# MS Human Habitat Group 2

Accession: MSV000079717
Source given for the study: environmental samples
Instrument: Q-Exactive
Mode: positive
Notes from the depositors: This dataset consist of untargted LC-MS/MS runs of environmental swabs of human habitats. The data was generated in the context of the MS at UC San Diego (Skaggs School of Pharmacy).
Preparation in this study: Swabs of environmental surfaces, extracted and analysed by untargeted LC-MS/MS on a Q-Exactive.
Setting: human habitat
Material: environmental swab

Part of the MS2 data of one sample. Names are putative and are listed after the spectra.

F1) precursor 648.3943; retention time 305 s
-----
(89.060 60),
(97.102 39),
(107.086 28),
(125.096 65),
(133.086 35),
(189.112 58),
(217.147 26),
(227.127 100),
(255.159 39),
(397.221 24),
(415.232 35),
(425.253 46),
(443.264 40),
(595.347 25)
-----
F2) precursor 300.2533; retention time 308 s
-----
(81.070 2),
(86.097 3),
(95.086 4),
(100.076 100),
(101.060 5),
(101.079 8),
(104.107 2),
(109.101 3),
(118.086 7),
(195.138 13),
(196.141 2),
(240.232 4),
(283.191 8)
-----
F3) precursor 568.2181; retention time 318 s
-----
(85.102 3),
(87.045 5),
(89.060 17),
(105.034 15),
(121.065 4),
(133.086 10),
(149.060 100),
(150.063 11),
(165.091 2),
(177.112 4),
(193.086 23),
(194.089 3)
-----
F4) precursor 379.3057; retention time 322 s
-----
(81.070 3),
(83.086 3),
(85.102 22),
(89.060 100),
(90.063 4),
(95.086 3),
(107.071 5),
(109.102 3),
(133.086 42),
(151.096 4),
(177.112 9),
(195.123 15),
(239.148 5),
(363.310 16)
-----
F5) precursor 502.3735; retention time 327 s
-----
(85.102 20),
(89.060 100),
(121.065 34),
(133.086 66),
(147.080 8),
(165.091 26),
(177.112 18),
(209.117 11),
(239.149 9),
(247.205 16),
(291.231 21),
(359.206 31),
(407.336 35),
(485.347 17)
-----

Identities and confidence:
F1 (648.3943): Composition C32H58NO12+; not identified further.
Peak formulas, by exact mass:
595.347 = C32H51O10+ (loss of 2 H2O + NH3)
443.264 = C23H39O8+
425.253 = C23H37O7+
415.232 = C21H35O8+
397.221 = C21H33O7+
255.159 = C14H23O4+
227.127 = C12H19O4+
217.147 = C14H19NO+•
189.112 = C9H17O4+
133.086 = C6H13O3+
125.096 = C8H13O+
107.086 = C8H11+
97.102 = C7H13+
89.060 = C4H9O2+
F2 (300.2533): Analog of C10:0 N-Acyl 5-aminovaleric acid (CCCCCCCCCC(=O)NCCCCC(=O)O); mass difference +28.0313, +C2H4. Ion C17H34NO3+, neutral C17H33NO3. Most simply C2H4 more (chain two carbons longer, or two methyls), position undetermined. The scaffold is a hypothesis.
Peak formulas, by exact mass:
118.086 = C5H12NO2+
109.101 = C8H13+
101.060 = C5H9O2+
100.076 = C5H10NO+
95.086 = C7H11+
86.097 = C5H12N+
81.070 = C6H9+
F3 (568.2181): Ion C30H34NO10+, likely [M+NH4]+ of C30H30O10; structure open.
Peak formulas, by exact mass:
193.086 = C11H13O3+
149.060 = C9H9O2+
133.086 = C6H13O3+
121.065 = C8H9O+
105.034 = C7H5O+
89.060 = C4H9O2+
87.045 = C4H7O2+
Chance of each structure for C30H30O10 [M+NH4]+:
O=C(OCCOCCOC(=O)c1ccccc1C(=O)OCCOCCOC(=O)c1ccccc1)c1ccccc1 (in silico): 0.18
other: 0.82
F4 (379.3057): Composition C20H43O6+; not identified further.
Peak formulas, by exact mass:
239.148 = C10H23O6+
195.123 = C8H19O5+
177.112 = C8H17O4+
151.096 = C6H15O4+
133.086 = C6H13O3+
107.071 = C4H11O3+
89.060 = C4H9O2+
85.102 = C6H13+
F5 (502.3735): Composition C27H52NO7+; not identified further.
Peak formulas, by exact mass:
485.347 = C27H49O7+ (loss of NH3)
407.336 = C22H47O6+ (loss of C5H5NO)
359.206 = C18H31O7+
247.205 = C17H27O+
239.149 = C10H23O6+
209.117 = C12H17O3+
165.091 = C10H13O2+
147.080 = C10H11O+
121.065 = C8H9O+
85.102 = C6H13+
